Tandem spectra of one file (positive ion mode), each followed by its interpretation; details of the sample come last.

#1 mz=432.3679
strong (>30%): 341.3034 [C21H41O3+]
medium (5-30%): 415.3389 432.3674 [C24H50NO5+ precursor]
weak (<5%): 131.0706 397.3292
What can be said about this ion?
C24H50NO5+; most likely C24H46O5 as [M+NH4]+. No structure assigned. Estimated probability 0.99. RT = 4.4 min

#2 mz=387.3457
strong (>30%): 369.3355 [C23H45O3+]
medium (5-30%): 387.3440 [C23H47O4+ precursor] 295.2990 [C20H39O+] 111.1178 [C8H15+] 95.0867 [C7H11+] 71.0887
weak (<5%): 85.1016 [C6H13+] 57.0727 313.3120 [C20H41O2+] 151.1493
Which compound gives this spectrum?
Composition C23H47O4+; not identified further. Class: Glycerolipids. Estimated probability 1.00. RT = 4.8 min

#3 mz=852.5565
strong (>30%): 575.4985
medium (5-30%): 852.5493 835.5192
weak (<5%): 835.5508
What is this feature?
[M+NH4]+ of PI 34:2, C43H79O13P (rule-based lipid annotation). Only the total of carbons and double bonds is known. RT = 5.3 min

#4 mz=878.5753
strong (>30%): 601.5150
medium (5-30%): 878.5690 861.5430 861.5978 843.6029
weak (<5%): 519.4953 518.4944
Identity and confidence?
Level 3: PI 36:3 | C45H81O13P | [M+NH4]+. RT = 5.4 min

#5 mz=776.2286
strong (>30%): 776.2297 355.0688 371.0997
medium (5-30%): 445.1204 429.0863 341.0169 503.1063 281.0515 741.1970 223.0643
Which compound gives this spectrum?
No annotation. RT = 5.6 min

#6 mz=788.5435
strong (>30%): 184.0727 603.5309 730.5320
medium (5-30%): 647.5002 [C36H72O7P+] 542.4812 [C32H64NO5+] 770.6105
weak (<5%): 786.0815 728.5567 666.4691
Best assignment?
Lipid: PS 36:2 (C42H78NO10P, [M+H]+). Sum composition; the individual chains are not resolved. RT = 6.0 min

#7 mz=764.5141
strong (>30%): 706.5317 623.4988
medium (5-30%): 184.0731 [C5H15NO4P+] 579.5302 337.2710
weak (<5%): 339.2894
What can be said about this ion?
Composition C43H75NO8P+; not identified further. Class: Glycerophospholipids. Estimated probability 0.99. RT = 6.2 min

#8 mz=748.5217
strong (>30%): 748.5251 [C43H75NO7P+ precursor]
medium (5-30%): 359.2571 [C23H35O3+] 607.5058 390.2753 [C20H41NO4P+] 361.2726 [C23H37O3+] 388.2603 [C20H39NO4P+] 184.0734 [C5H15NO4P+]
weak (<5%): 720.5522 482.2639 [C25H41NO6P+] 721.5549
Which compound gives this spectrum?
Composition C43H75NO7P+; not identified further. Class: Glycerophospholipids. Estimated probability 1.00. RT = 6.5 min

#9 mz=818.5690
strong (>30%): 760.5724 184.0737 [C5H15NO4P+]
medium (5-30%): 759.5699 [C46H80O6P+] 635.4998 759.4886
weak (<5%): 185.0766 806.5619
What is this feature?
Level 4: C47H81NO8P+. RT = 6.7 min

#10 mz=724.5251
strong (>30%): 724.5221 [C41H75NO7P+ precursor] 361.2731 [C23H37O3+] 364.2602 [C18H39NO4P+]
medium (5-30%): 583.5056 [C39H67O3+] 484.2792
weak (<5%): 279.2666 [C19H35O+] 706.5115 266.2839 [C18H36N+] 203.1791 [C15H23+] 269.2259 [C20H29+]
Which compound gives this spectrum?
Lipid PE O-36:5 (C41H74NO7P, [M+H]+), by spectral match. Compound class: ether phosphatidylethanolamine. RT = 6.8 min

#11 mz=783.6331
strong (>30%): 184.0731 [C5H15NO4P+] 724.4904
medium (5-30%): 600.4992 578.5158
weak (<5%): 723.4897 599.4979 146.9815 765.6196 185.0759 760.5778
Best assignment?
C45H88N2O6P+; most likely C45H87N2O6P as [M+H]+. No structure assigned. Class: Sphingolipids. Estimated probability 0.98. RT = 6.9 min

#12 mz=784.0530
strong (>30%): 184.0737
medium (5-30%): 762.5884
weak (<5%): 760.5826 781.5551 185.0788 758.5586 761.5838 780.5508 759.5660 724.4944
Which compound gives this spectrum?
Unknown. RT = 7.1 min

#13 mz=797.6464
strong (>30%): 184.0734 [C5H15NO4P+] 786.5937
medium (5-30%): 749.5053
weak (<5%): 185.0759 787.5987 625.5131 779.6306 738.5103
Which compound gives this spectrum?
Composition C46H90N2O6P+; not identified further. Class: Sphingolipids. Estimated probability 0.97. RT = 7.2 min

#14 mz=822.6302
strong (>30%): 822.6310 [C48H89NO7P+ precursor]
medium (5-30%): 764.6034 184.0730 [C5H15NO4P+]
weak (<5%): 763.5982 [C46H84O6P+] 185.0756 819.9901
Annotation?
Lipid: PC O-40:5 (C48H88NO7P, [M+H]+). RT = 7.4 min

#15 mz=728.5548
strong (>30%): 728.5527 [C41H79NO7P+ precursor] 337.2734 [C21H37O3+] 392.2908 [C20H43NO4P+]
medium (5-30%): 587.5370 [C39H71O3+]
weak (<5%): 460.2813 307.2989 [C21H39O+] 294.3148 [C20H40N+] 710.5447 [C41H77NO6P+] 339.2886 [C21H39O3+]
Which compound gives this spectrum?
C41H78NO7P, seen as [M+H]+: PE O-36:3. Class: ether phosphatidylethanolamine. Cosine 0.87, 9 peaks. RT = 7.4 min

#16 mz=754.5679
strong (>30%): 754.5684 [C43H81NO7P+ precursor]
medium (5-30%): 363.2883 [C23H39O3+] 613.5517 392.2917 [C20H43NO4P+]
weak (<5%): 486.3013 695.4964 294.3153 [C20H40N+] 337.2744 335.2569 362.2751
What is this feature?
C43H80NO7P, [M+H]+: PE O-38:4 or an isomer (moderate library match). (ether phosphatidylethanolamine). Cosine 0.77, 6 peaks. RT = 7.7 min

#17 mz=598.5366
strong (>30%): 563.5024 [C36H67O4+] 339.2880 [C21H39O3+]
medium (5-30%): 299.2568 [C18H35O3+] 598.5397 [C36H72NO5+ precursor] 313.2729 [C19H37O3+] 325.2728 [C20H37O3+] 581.5066
weak (<5%): 581.4885
Best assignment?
diacylglycerol; DG 15:0_18:1; C36H68O5; [M+NH4]+. RT = 7.8 min

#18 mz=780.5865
strong (>30%): 780.5790
medium (5-30%): 389.3031 [C25H41O3+] 392.2928 639.5706
weak (<5%): 721.4777 597.4790 512.3109 762.5654 307.2991 [C21H39O+] 184.0754 [C12H10NO+]
Annotation?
Level 3: C45H82NO7P | [M+H]+ | PE O-40:5 or isomer. (ether phosphatidylethanolamine). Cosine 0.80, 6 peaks. RT = 7.8 min

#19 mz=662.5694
strong (>30%): 662.5684 [C41H76NO5+ precursor] 341.3038 [C21H41O3+] 645.5391 627.5330 [C41H71O4+]
medium (5-30%): 361.2726 [C23H37O3+] 287.2357 [C20H31O+] 203.1813 [C15H23+] 269.2221
weak (<5%): 259.2537 57.0743
What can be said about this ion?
Composition C41H76NO5+; not identified further. Class: Glycerolipids. Estimated probability 1.00. RT = 8.2 min

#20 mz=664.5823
strong (>30%): 664.5797 629.5475 [C41H73O4+] 647.5499 339.2892 [C21H39O3+]
medium (5-30%): 365.3039 [C23H41O3+] 367.3185 [C23H43O3+] 337.2713 608.3868 496.2570
weak (<5%): 552.3066
Which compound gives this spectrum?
The ion is best explained as C41H78NO5+. RT = 8.2 min

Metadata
Organism or sample type: Homo sapiens
Clinical group: healthy control
Material: fasted plasma
Method: positive mode QTOF
Data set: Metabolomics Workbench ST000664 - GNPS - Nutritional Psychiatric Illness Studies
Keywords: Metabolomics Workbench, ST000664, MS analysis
